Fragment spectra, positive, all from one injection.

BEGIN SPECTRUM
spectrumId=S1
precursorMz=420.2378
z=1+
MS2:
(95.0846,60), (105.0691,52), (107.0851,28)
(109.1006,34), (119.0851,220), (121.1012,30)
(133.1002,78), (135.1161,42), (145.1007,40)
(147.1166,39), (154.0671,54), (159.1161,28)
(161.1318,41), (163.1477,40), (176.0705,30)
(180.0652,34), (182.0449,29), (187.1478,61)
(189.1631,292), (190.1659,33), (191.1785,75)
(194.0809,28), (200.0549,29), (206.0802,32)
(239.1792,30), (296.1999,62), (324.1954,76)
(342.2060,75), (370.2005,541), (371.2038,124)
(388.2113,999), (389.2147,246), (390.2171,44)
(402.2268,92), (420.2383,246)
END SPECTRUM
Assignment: Likely formula C23H33NO6 ([M+H]+, ion C23H34NO6+). (p = 0.98). Elutes at 527 s.
Annotated peaks: 95.0846 C7H11+; 105.0691 C8H9+; 119.0851 C9H11+; 133.1002 C10H13+; 135.1161 C10H15+; 145.1007 C11H13+; 161.1318 C12H17+; 187.1478 C14H19+; 189.1631 C14H21+; 191.1785 C14H23+; 296.1999 C20H26NO+; 324.1954 C21H26NO2+; 342.2060 C21H28NO3+; 370.2005 C22H28NO4+; 388.2113 C22H30NO5+; 402.2268 C23H32NO5+; 420.2383 C23H34NO6+ (precursor)

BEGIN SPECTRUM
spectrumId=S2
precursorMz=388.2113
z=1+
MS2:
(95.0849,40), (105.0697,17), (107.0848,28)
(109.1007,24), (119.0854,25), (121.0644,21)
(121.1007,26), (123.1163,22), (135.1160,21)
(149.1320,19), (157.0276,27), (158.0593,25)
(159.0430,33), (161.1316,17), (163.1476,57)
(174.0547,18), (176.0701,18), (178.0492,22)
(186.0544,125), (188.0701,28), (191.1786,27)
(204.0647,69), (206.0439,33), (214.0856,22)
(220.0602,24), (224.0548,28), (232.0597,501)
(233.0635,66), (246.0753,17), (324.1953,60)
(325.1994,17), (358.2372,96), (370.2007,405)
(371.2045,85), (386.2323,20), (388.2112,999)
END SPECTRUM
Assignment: Ion formula C22H30NO5+; adduct and structure open. (p = 0.98) May be an in-source fragment of S1. Elutes at 528 s.
Annotated peaks: 95.0849 C7H11+; 107.0848 C8H11+; 109.1007 C8H13+; 119.0854 C9H11+; 121.0644 C8H9O+; 121.1007 C9H13+; 123.1163 C9H15+; 135.1160 C10H15+; 158.0593 C10H8NO+; 159.0430 C10H7O2+; 163.1476 C12H19+; 178.0492 C9H8NO3+; 186.0544 C11H8NO2+; 188.0701 C11H10NO2+; 191.1786 C14H23+; 204.0647 C11H10NO3+; 206.0439 C10H8NO4+; 214.0856 C13H12NO2+; 220.0602 C11H10NO4+; 224.0548 C10H10NO5+; 232.0597 C12H10NO4+; 324.1953 C21H26NO2+; 370.2007 C22H28NO4+; 388.2112 C22H30NO5+ (precursor)

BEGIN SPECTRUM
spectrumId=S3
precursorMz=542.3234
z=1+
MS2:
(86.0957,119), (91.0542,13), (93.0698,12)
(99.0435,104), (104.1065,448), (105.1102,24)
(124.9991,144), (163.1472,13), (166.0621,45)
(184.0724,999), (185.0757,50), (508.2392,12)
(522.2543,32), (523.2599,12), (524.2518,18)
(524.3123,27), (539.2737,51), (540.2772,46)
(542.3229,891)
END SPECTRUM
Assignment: [M+H]+ of LPC 20:5, C28H48NO7P (rule-based lipid annotation). Elutes at 528 s.
Annotated peaks: 86.0957 C5H12N+; 99.0435 C5H7O2+; 104.1065 C5H14NO+; 124.9991 C2H6O4P+; 166.0621 C5H13NO3P+; 184.0724 C5H15NO4P+; 542.3229 C28H49NO7P+ (precursor)

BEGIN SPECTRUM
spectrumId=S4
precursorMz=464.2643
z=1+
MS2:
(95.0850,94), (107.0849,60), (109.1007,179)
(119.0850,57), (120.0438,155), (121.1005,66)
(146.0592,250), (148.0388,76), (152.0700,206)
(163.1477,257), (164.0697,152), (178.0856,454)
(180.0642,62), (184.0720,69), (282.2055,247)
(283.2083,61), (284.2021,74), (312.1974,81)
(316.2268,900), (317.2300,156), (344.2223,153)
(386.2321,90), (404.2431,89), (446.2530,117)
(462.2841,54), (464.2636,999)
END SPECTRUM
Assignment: Ion formula probably C25H38NO7+. (p = 0.68). Elutes at 529 s.
Annotated peaks: 95.0850 C7H11+; 107.0849 C8H11+; 109.1007 C8H13+; 119.0850 C9H11+; 120.0438 C7H6NO+; 121.1005 C9H13+; 146.0592 C9H8NO+; 148.0388 C8H6NO2+; 152.0700 C8H10NO2+; 163.1477 C12H19+; 164.0697 C9H10NO2+; 178.0856 C10H12NO2+; 180.0642 C9H10NO3+; 282.2055 C16H28NO3+; 316.2268 C20H30NO2+; 344.2223 C21H30NO3+; 386.2321 C23H32NO4+; 404.2431 C23H34NO5+; 446.2530 C25H36NO6+; 464.2636 C25H38NO7+ (precursor)

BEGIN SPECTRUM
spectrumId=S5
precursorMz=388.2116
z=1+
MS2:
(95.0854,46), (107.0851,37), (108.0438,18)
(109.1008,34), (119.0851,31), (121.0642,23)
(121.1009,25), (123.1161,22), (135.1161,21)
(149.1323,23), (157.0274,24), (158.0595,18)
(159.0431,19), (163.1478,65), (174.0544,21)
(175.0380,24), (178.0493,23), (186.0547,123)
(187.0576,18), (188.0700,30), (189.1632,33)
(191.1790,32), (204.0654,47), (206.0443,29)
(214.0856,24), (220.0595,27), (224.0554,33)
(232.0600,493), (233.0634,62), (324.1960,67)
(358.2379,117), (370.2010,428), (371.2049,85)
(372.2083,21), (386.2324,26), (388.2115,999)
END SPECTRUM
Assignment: Ion formula C22H30NO5+; adduct and structure open. (p = 0.98). Elutes at 530 s.
Annotated peaks: 95.0854 C7H11+; 107.0851 C8H11+; 109.1008 C8H13+; 119.0851 C9H11+; 121.0642 C8H9O+; 121.1009 C9H13+; 123.1161 C9H15+; 135.1161 C10H15+; 149.1323 C11H17+; 163.1478 C12H19+; 174.0544 C10H8NO2+; 175.0380 C10H7O3+; 178.0493 C9H8NO3+; 186.0547 C11H8NO2+; 188.0700 C11H10NO2+; 189.1632 C14H21+; 191.1790 C14H23+; 204.0654 C11H10NO3+; 206.0443 C10H8NO4+; 214.0856 C13H12NO2+; 220.0595 C11H10NO4+; 224.0554 C10H10NO5+; 232.0600 C12H10NO4+; 324.1960 C21H26NO2+; 370.2010 C22H28NO4+; 388.2115 C22H30NO5+ (precursor)

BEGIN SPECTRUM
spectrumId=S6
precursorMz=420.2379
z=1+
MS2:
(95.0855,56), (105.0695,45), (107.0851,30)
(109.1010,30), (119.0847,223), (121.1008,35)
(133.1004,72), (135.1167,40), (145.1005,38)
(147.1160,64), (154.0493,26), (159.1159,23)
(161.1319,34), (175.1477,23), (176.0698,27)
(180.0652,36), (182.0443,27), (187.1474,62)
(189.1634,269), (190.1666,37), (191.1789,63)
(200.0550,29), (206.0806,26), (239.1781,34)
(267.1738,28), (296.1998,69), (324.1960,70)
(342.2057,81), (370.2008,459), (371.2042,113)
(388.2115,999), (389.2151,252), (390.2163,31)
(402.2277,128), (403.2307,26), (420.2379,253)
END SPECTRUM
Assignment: Likely formula C23H33NO6 ([M+H]+, ion C23H34NO6+). (p = 0.98). Elutes at 530 s.
Annotated peaks: 95.0855 C7H11+; 105.0695 C8H9+; 119.0847 C9H11+; 133.1004 C10H13+; 135.1167 C10H15+; 147.1160 C11H15+; 187.1474 C14H19+; 189.1634 C14H21+; 191.1789 C14H23+; 296.1998 C20H26NO+; 324.1960 C21H26NO2+; 342.2057 C21H28NO3+; 370.2008 C22H28NO4+; 388.2115 C22H30NO5+; 402.2277 C23H32NO5+; 420.2379 C23H34NO6+ (precursor)

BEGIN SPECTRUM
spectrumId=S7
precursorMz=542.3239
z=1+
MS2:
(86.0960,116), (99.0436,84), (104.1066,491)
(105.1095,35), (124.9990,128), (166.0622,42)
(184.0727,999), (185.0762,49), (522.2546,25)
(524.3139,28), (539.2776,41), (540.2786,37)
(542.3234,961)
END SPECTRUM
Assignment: LPC 20:5, C28H48NO7P, [M+H]+; lysophosphatidylcholine by its class-specific fragments. Elutes at 531 s.
Annotated peaks: 86.0960 C5H12N+; 99.0436 C5H7O2+; 104.1066 C5H14NO+; 124.9990 C2H6O4P+; 166.0622 C5H13NO3P+; 184.0727 C5H15NO4P+; 542.3234 C28H49NO7P+ (precursor)

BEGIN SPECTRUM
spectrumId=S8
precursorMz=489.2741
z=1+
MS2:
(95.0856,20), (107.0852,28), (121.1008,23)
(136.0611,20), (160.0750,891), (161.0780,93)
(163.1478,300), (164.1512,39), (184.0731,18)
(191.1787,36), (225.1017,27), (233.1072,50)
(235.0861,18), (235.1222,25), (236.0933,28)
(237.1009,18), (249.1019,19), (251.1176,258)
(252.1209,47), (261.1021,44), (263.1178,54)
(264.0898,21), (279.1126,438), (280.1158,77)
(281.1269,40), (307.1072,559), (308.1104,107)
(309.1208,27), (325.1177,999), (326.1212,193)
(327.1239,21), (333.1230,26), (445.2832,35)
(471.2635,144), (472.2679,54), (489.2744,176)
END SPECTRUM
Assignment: Ion formula probably C30H37N2O4+. (p = 0.78). Elutes at 532 s.
Annotated peaks: 160.0750 C10H10NO+; 163.1478 C12H19+; 233.1072 C16H13N2+; 251.1176 C16H15N2O+; 261.1021 C17H13N2O+; 263.1178 C17H15N2O+; 279.1126 C17H15N2O2+; 307.1072 C18H15N2O3+; 325.1177 C18H17N2O4+; 471.2635 C30H35N2O3+; 489.2744 C30H37N2O4+ (precursor)

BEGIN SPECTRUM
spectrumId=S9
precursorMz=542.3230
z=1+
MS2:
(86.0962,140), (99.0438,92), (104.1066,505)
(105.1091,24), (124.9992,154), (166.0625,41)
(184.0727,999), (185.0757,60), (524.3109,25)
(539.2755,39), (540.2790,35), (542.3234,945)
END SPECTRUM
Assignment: LPC 20:5, C28H48NO7P, [M+H]+; lysophosphatidylcholine by its class-specific fragments. Elutes at 532 s.
Annotated peaks: 86.0962 C5H12N+; 99.0438 C5H7O2+; 104.1066 C5H14NO+; 124.9992 C2H6O4P+; 166.0625 C5H13NO3P+; 184.0727 C5H15NO4P+; 542.3234 C28H49NO7P+ (precursor)

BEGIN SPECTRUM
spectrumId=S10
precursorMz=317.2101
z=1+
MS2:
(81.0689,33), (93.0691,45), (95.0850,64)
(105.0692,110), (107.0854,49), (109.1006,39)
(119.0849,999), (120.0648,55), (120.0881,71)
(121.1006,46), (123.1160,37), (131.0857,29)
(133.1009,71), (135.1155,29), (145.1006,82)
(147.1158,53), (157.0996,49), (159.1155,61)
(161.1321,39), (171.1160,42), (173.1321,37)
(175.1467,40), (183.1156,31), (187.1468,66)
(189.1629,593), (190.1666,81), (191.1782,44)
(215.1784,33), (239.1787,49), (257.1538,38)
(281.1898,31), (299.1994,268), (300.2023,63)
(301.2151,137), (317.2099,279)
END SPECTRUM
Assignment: Ion formula C20H29O3+; adduct and structure open. (p = 1.00). Elutes at 543 s.
Annotated peaks: 93.0691 C7H9+; 95.0850 C7H11+; 105.0692 C8H9+; 107.0854 C8H11+; 119.0849 C9H11+; 121.1006 C9H13+; 133.1009 C10H13+; 145.1006 C11H13+; 147.1158 C11H15+; 159.1155 C12H15+; 171.1160 C13H15+; 187.1468 C14H19+; 189.1629 C14H21+; 191.1782 C14H23+; 239.1787 C18H23+; 299.1994 C20H27O2+; 317.2099 C20H29O3+ (precursor)

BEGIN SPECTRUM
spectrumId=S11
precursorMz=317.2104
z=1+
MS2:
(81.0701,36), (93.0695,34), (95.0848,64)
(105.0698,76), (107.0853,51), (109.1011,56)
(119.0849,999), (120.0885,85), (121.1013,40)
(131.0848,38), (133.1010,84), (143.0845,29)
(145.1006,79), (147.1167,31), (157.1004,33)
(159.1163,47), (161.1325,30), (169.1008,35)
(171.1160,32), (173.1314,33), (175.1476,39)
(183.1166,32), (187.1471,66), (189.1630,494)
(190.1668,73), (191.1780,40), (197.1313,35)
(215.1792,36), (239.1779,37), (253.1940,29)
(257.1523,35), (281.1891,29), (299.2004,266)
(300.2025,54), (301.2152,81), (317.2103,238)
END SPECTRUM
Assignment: Ion formula C20H29O3+; adduct and structure open. (p = 0.99). Elutes at 544 s.
Annotated peaks: 95.0848 C7H11+; 105.0698 C8H9+; 107.0853 C8H11+; 109.1011 C8H13+; 119.0849 C9H11+; 121.1013 C9H13+; 133.1010 C10H13+; 145.1006 C11H13+; 159.1163 C12H15+; 187.1471 C14H19+; 189.1630 C14H21+; 299.2004 C20H27O2+; 317.2103 C20H29O3+ (precursor)

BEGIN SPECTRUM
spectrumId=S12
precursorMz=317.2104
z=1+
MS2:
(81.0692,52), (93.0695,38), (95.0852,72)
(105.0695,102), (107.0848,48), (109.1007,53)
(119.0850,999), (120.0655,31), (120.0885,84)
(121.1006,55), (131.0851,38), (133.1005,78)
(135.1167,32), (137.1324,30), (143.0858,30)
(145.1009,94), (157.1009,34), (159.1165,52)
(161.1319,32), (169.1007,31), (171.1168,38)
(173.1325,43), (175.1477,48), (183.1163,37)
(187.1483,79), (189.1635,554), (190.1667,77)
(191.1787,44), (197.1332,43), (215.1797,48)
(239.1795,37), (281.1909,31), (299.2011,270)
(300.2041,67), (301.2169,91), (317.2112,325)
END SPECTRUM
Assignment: Ion formula C20H29O3+; adduct and structure open. (p = 1.00). Elutes at 545 s.
Annotated peaks: 81.0692 C6H9+; 95.0852 C7H11+; 105.0695 C8H9+; 107.0848 C8H11+; 109.1007 C8H13+; 119.0850 C9H11+; 121.1006 C9H13+; 133.1005 C10H13+; 145.1009 C11H13+; 159.1165 C12H15+; 173.1325 C13H17+; 175.1477 C13H19+; 187.1483 C14H19+; 189.1635 C14H21+; 191.1787 C14H23+; 215.1797 C16H23+; 299.2011 C20H27O2+; 317.2112 C20H29O3+ (precursor)

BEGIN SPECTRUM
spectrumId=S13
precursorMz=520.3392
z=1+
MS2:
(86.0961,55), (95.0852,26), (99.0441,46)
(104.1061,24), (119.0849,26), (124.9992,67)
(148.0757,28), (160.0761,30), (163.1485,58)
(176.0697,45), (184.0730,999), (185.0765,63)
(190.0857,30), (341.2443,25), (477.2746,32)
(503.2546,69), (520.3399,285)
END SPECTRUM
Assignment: Level 3: LPC 18:2 | C26H50NO7P | [M+H]+. Elutes at 546 s.
Annotated peaks: 86.0961 C5H12N+; 99.0441 C5H7O2+; 124.9992 C2H6O4P+; 163.1485 C12H19+; 176.0697 C10H10NO2+; 184.0730 C5H15NO4P+; 520.3399 C26H51NO7P+ (precursor)

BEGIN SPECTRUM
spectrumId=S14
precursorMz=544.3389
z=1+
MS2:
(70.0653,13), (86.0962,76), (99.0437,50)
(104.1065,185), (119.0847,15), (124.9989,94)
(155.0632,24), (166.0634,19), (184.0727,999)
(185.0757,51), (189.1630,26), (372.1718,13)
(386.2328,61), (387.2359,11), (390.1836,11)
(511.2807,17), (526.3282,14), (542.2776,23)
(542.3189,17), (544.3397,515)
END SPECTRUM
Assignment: Fragments are those of a lysophosphatidylcholine. Mass fits LPC 20:4, C28H50NO7P, as [M+H]+. The chain is known only by its carbons and double bonds. Elutes at 547 s.
Annotated peaks: 86.0962 C5H12N+; 99.0437 C5H7O2+; 104.1065 C5H14NO+; 124.9989 C2H6O4P+; 184.0727 C5H15NO4P+; 544.3397 C28H51NO7P+ (precursor)

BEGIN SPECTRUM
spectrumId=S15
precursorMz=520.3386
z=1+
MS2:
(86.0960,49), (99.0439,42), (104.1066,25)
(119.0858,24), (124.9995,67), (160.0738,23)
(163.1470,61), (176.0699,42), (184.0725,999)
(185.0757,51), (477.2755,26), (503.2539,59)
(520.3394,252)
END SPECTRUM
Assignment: lysophosphatidylcholine; LPC 18:2; C26H50NO7P; [M+H]+. Elutes at 548 s.
Annotated peaks: 86.0960 C5H12N+; 99.0439 C5H7O2+; 124.9995 C2H6O4P+; 163.1470 C12H19+; 176.0699 C10H10NO2+; 184.0725 C5H15NO4P+; 520.3394 C26H51NO7P+ (precursor)

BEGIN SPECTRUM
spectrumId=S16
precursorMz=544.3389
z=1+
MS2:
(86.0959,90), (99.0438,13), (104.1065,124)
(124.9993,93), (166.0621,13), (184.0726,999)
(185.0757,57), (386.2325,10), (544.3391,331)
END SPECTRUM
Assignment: Level 3: LPC 20:4 | C28H50NO7P | [M+H]+. Elutes at 550 s.
Annotated peaks: 86.0959 C5H12N+; 104.1065 C5H14NO+; 124.9993 C2H6O4P+; 184.0726 C5H15NO4P+; 544.3391 C28H51NO7P+ (precursor)

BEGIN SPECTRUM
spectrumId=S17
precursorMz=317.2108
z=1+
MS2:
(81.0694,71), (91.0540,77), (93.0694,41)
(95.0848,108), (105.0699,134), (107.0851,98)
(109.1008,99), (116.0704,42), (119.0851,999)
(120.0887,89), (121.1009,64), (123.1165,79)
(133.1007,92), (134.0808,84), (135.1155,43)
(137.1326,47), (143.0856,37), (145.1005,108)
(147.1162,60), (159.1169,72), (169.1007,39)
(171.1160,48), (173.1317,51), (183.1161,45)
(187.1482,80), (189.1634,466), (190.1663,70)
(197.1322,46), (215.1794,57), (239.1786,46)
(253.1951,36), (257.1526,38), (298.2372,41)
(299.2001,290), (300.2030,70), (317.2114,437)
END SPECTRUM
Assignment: Ion formula C20H29O3+; adduct and structure open. (p = 1.00). Elutes at 552 s.
Annotated peaks: 81.0694 C6H9+; 91.0540 C7H7+; 93.0694 C7H9+; 95.0848 C7H11+; 105.0699 C8H9+; 107.0851 C8H11+; 109.1008 C8H13+; 119.0851 C9H11+; 121.1009 C9H13+; 123.1165 C9H15+; 133.1007 C10H13+; 135.1155 C10H15+; 137.1326 C10H17+; 145.1005 C11H13+; 147.1162 C11H15+; 159.1169 C12H15+; 171.1160 C13H15+; 173.1317 C13H17+; 183.1161 C14H15+; 187.1482 C14H19+; 189.1634 C14H21+; 197.1322 C15H17+; 215.1794 C16H23+; 239.1786 C18H23+; 299.2001 C20H27O2+; 317.2114 C20H29O3+ (precursor)

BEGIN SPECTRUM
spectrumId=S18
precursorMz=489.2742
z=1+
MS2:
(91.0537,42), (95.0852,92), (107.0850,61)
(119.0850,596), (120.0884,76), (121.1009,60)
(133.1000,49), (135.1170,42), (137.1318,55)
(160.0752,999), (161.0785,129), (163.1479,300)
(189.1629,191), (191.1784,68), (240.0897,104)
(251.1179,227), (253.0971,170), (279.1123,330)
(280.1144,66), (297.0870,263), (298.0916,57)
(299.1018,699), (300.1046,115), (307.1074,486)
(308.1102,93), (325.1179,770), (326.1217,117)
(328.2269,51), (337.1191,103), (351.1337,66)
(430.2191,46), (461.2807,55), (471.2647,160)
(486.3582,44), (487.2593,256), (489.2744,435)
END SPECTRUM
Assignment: Ion formula probably C30H37N2O4+. (p = 0.63). Elutes at 558 s.
Annotated peaks: 91.0537 C7H7+; 95.0852 C7H11+; 107.0850 C8H11+; 119.0850 C9H11+; 121.1009 C9H13+; 133.1000 C10H13+; 135.1170 C10H15+; 137.1318 C10H17+; 160.0752 C10H10NO+; 163.1479 C12H19+; 189.1629 C14H21+; 191.1784 C14H23+; 240.0897 C14H12N2O2+•; 251.1179 C16H15N2O+; 253.0971 C15H13N2O2+; 279.1123 C17H15N2O2+; 297.0870 C16H13N2O4+; 299.1018 C16H15N2O4+; 307.1074 C18H15N2O3+; 325.1179 C18H17N2O4+; 328.2269 C21H30NO2+; 351.1337 C20H19N2O4+; 461.2807 C29H37N2O3+; 471.2647 C30H35N2O3+; 489.2744 C30H37N2O4+ (precursor)

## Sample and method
Source: Dendrilla (sponge)
Run details: material: frozen sponge tissue; extract: dichloromethane-methanol (1:1); method: C18 reversed phase, positive ESI, Bruker ImpactII Qq-TOF; setting: Solomon Islands
Title: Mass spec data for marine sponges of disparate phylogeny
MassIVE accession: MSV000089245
